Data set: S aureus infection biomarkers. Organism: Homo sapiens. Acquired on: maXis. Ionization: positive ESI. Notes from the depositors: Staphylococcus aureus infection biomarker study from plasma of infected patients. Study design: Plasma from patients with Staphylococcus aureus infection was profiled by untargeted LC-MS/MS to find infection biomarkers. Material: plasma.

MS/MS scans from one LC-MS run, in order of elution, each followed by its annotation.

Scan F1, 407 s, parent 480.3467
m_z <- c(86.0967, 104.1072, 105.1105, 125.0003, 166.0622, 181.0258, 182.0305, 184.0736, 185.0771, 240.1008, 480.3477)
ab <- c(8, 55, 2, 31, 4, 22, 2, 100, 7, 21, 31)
The ion is C24H51NO6P+. Class: Glycerophospholipids.
Peak assignments: m/z 86.0967 C5H12N+; m/z 104.1072 C5H14NO+; m/z 125.0003 C2H6O4P+; m/z 480.3477 precursor

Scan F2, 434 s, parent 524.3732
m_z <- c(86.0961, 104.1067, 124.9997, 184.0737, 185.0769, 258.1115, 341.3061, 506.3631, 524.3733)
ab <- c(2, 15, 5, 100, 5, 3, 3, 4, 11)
lysophosphatidylcholine; LPC 18:0; C26H54NO7P; [M+H]+. Branching and the place of the chain on the backbone are not determined.
Peak assignments: m/z 104.1067 C5H14NO+; m/z 124.9997 C2H6O4P+; m/z 524.3733 precursor

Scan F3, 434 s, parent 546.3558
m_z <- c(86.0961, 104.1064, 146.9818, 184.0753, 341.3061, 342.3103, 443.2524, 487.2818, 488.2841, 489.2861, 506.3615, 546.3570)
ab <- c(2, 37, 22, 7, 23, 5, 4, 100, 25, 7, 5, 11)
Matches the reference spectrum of LPC 18:0: C26H54NO7P, ion [M+Na]+. Class: lysophosphatidylcholine.
Peak assignments: m/z 104.1064 C5H14NO+; m/z 184.0753 C12H10NO+; m/z 341.3061 C21H41O3+; m/z 443.2524 C21H41NaO6P+; m/z 487.2818 C23H45NaO7P+; m/z 546.3570 precursor

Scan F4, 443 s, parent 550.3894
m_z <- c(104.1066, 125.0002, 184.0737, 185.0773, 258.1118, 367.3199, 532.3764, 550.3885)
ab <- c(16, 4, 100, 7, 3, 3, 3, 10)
[M+H]+ of LPC 20:1, C28H56NO7P (rule-based lipid annotation). The chain is known only by its carbons and double bonds.
Peak assignments: m/z 104.1066 C5H14NO+; m/z 550.3885 precursor

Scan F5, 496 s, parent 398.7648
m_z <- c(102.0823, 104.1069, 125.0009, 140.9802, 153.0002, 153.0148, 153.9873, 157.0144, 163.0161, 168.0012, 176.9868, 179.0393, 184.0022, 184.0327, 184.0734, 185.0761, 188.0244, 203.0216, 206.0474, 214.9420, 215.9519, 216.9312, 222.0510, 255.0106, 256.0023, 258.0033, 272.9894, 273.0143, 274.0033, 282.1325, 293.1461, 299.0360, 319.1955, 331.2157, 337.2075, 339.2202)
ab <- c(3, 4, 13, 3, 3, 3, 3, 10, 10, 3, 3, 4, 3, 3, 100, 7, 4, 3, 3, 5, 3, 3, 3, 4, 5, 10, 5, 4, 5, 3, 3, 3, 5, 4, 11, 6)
Unassigned.

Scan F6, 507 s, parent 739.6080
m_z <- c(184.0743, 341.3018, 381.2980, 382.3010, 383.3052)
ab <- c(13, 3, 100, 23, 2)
The ion is C42H84NaO8+.

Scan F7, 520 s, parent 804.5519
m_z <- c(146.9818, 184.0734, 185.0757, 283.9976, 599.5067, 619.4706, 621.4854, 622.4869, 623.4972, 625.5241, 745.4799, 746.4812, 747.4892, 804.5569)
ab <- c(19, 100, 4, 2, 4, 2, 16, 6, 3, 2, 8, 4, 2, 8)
[M+H]+ of PC 38:7, C46H78NO8P.
Peak assignments: m/z 146.9818 C4H4O4P+; m/z 599.5067 C39H67O4+; m/z 745.4799 C43H70O8P+; m/z 804.5569 precursor

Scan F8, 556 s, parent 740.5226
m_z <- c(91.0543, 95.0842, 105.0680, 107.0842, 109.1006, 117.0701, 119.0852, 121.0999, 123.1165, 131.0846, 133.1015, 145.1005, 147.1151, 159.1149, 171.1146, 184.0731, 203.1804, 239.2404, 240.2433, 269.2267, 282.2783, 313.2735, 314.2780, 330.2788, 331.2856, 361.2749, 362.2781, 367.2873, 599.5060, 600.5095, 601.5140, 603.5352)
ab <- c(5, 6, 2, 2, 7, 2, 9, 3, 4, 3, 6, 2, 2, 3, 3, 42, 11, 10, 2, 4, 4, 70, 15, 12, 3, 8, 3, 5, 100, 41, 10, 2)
The ion is C41H75NO8P+. Class: Glycerophospholipids.
Peak assignments: m/z 91.0543 C7H7+; m/z 95.0842 C7H11+; m/z 109.1006 C8H13+; m/z 119.0852 C9H11+; m/z 123.1165 C9H15+; m/z 133.1015 C10H13+; m/z 203.1804 C15H23+; m/z 313.2735 C19H37O3+; m/z 330.2788 C22H36NO+; m/z 599.5060 C39H67O4+

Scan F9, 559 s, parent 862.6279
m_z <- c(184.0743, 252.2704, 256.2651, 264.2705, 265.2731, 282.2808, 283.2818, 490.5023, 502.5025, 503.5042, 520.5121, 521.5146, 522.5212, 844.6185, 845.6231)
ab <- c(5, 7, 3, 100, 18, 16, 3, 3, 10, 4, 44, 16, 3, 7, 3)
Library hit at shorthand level: Hex2Cer 18:1;O2/16:0 | C46H87NO13 | [M+H]+. Compound class: dihexosylceramide.
Peak assignments: m/z 252.2704 C17H34N+; m/z 256.2651 C16H34NO+; m/z 264.2705 C18H34N+; m/z 282.2808 C18H36NO+; m/z 520.5121 C34H66NO2+; m/z 522.5212 C34H68NO2+; m/z 844.6185 C46H86NO12+

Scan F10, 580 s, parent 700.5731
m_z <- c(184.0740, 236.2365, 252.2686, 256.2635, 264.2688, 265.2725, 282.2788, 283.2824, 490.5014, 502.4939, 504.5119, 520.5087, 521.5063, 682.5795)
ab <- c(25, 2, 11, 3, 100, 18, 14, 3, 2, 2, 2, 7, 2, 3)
Fragments are those of a hexosylceramide. Mass fits HexCer 18:1;O2/16:0, C40H77NO8, as [M+H]+.
Peak assignments: m/z 252.2686 C17H34N+; m/z 264.2688 C18H34N+; m/z 282.2788 C18H36NO+; m/z 520.5087 C34H66NO2+

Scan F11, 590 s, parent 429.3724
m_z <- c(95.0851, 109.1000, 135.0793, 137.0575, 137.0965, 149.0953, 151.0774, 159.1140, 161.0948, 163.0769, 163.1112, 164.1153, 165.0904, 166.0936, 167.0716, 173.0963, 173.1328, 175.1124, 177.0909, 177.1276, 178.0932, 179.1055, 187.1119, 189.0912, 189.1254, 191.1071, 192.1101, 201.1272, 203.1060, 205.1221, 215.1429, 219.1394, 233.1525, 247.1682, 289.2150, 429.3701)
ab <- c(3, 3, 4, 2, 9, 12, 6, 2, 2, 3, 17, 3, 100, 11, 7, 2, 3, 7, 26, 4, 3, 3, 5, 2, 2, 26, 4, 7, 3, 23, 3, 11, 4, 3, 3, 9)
The ion is C29H49O2+. Class: Prenol lipids.
Peak assignments: m/z 137.0965 C9H13O+; m/z 149.0953 C10H13O+; m/z 163.1112 C11H15O+; m/z 165.0904 C10H13O2+; m/z 175.1124 C12H15O+; m/z 177.0909 C11H13O2+; m/z 187.1119 C13H15O+; m/z 191.1071 C12H15O2+; m/z 201.1272 C14H17O+; m/z 205.1221 C13H17O2+; m/z 219.1394 C14H19O2+; m/z 233.1525 C15H21O2+; m/z 429.3701 precursor
Chance of each structure: Cc1c(C)c2c(c(C)c1O)C=CC(C)(CCCC(C)CCCC(C)CCCC(C)C)O2 as [M+H]+ (12%); Tocopherylquinone, CC1=C(C)C(=O)C(CCC(C)(O)CCCC(C)CCCC(C)CCCC(C)C)=C(C)C1=O as [M+H-H2O]+ (9%); Cc1c(C)c2c(c(C)c1O)CCC(C)(CCCC(C)CCCC(C)CCCC(C)(C)O)O2 as [M+H-H2O]+ (4%); 13-hydroxy-alpha-tocopherol, Cc1c(C)c2c(c(C)c1O)CCC(C)(CCCC(C)CCCC(C)CCCC(C)CO)O2 as [M+H-H2O]+ (3%); other (72%)

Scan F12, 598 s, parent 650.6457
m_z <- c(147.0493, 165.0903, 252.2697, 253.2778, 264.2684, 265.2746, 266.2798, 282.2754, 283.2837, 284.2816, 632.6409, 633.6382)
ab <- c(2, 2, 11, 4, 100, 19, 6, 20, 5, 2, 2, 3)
ceramide; Cer 18:1;O2/24:0; C42H83NO3; [M+H]+. Double-bond positions are not determined.
Peak assignments: m/z 252.2697 C17H34N+; m/z 264.2684 C18H34N+; m/z 282.2754 C18H36NO+

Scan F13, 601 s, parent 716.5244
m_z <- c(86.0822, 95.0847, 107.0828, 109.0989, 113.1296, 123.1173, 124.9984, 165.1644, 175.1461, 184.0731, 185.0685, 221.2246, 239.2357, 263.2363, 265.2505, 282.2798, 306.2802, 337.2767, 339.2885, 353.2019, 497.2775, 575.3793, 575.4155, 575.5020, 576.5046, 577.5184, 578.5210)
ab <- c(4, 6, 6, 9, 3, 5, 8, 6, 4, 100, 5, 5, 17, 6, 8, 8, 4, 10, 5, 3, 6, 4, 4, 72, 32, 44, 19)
The ion is C39H75NO8P+. Class: Glycerophospholipids.
Peak assignments: m/z 95.0847 C7H11+; m/z 109.0989 C8H13+; m/z 123.1173 C9H15+; m/z 124.9984 C2H6O4P+; m/z 165.1644 C12H21+; m/z 175.1461 C13H19+; m/z 221.2246 C16H29+; m/z 239.2357 C16H31O+; m/z 263.2363 C18H31O+; m/z 265.2505 C18H33O+; m/z 282.2798 C18H36NO+; m/z 339.2885 C21H39O3+; m/z 575.5020 C37H67O4+; m/z 577.5184 C37H69O4+

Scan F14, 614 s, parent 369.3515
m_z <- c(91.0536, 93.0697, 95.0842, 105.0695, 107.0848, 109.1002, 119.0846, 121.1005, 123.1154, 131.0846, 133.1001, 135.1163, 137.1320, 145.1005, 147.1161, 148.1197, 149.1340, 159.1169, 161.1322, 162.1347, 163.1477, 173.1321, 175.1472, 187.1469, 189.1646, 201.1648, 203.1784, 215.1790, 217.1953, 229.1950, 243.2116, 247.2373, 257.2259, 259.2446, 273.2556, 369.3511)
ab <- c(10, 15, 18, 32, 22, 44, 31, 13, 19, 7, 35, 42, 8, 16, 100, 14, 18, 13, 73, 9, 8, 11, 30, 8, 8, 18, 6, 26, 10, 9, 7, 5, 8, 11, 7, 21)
The ion is C27H45+. Class: Steroids and steroid derivatives.
Peak assignments: m/z 91.0536 C7H7+; m/z 93.0697 C7H9+; m/z 95.0842 C7H11+; m/z 105.0695 C8H9+; m/z 107.0848 C8H11+; m/z 109.1002 C8H13+; m/z 119.0846 C9H11+; m/z 121.1005 C9H13+; m/z 123.1154 C9H15+; m/z 131.0846 C10H11+; m/z 133.1001 C10H13+; m/z 135.1163 C10H15+; m/z 137.1320 C10H17+; m/z 145.1005 C11H13+; m/z 147.1161 C11H15+; m/z 159.1169 C12H15+; m/z 161.1322 C12H17+; m/z 163.1477 C12H19+; m/z 173.1321 C13H17+; m/z 175.1472 C13H19+; m/z 187.1469 C14H19+; m/z 189.1646 C14H21+; m/z 201.1648 C15H21+; m/z 203.1784 C15H23+; m/z 215.1790 C16H23+; m/z 217.1953 C16H25+; m/z 229.1950 C17H25+; m/z 243.2116 C18H27+; m/z 257.2259 C19H29+; m/z 273.2556 C20H33+; m/z 369.3511 precursor

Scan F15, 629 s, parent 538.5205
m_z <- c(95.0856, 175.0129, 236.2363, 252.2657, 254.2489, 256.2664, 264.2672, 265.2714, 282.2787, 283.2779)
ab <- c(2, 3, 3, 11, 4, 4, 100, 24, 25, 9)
ceramide; Cer 18:1;O2/16:0; C34H67NO3; [M+H]+.
Peak assignments: m/z 252.2657 C17H34N+; m/z 264.2672 C18H34N+; m/z 282.2787 C18H36NO+

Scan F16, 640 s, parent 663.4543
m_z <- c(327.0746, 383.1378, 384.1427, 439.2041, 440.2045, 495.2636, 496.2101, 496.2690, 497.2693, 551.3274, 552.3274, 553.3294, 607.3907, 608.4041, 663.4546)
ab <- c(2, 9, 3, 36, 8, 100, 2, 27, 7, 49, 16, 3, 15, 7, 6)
[M+H]+ of Tris(2,4-di-tert-butylphenyl)phosphate (C42H63O4P); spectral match. CC(C)(C)c1ccc(OP(=O)(Oc2ccc(C(C)(C)C)cc2C(C)(C)C)Oc2ccc(C(C)(C)C)cc2C(C)(C)C)c(C(C)(C)C)c1. (Organic phosphoric acids and derivatives).
Peak assignments: m/z 327.0746 C18H16O4P+; m/z 383.1378 C22H24O4P+; m/z 439.2041 C26H32O4P+; m/z 495.2636 C30H40O4P+; m/z 551.3274 C34H48O4P+; m/z 607.3907 C38H56O4P+; m/z 663.4546 precursor

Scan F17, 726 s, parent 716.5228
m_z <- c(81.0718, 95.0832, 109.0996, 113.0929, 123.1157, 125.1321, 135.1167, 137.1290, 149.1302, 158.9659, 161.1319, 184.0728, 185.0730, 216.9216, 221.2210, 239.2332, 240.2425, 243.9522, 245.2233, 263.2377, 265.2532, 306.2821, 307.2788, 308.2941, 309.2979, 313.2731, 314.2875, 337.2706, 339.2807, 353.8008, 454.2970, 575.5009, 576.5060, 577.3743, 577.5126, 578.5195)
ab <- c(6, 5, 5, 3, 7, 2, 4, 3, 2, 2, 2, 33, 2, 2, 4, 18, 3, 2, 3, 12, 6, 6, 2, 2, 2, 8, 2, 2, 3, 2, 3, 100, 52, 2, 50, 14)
The ion is C39H75NO8P+. Class: Glycerophospholipids.
Peak assignments: m/z 109.0996 C8H13+; m/z 123.1157 C9H15+; m/z 184.0728 C5H15NO4P+; m/z 263.2377 C18H31O+; m/z 265.2532 C18H33O+; m/z 313.2731 C19H37O3+; m/z 575.5009 C37H67O4+; m/z 576.5060 C33H71NO4P+
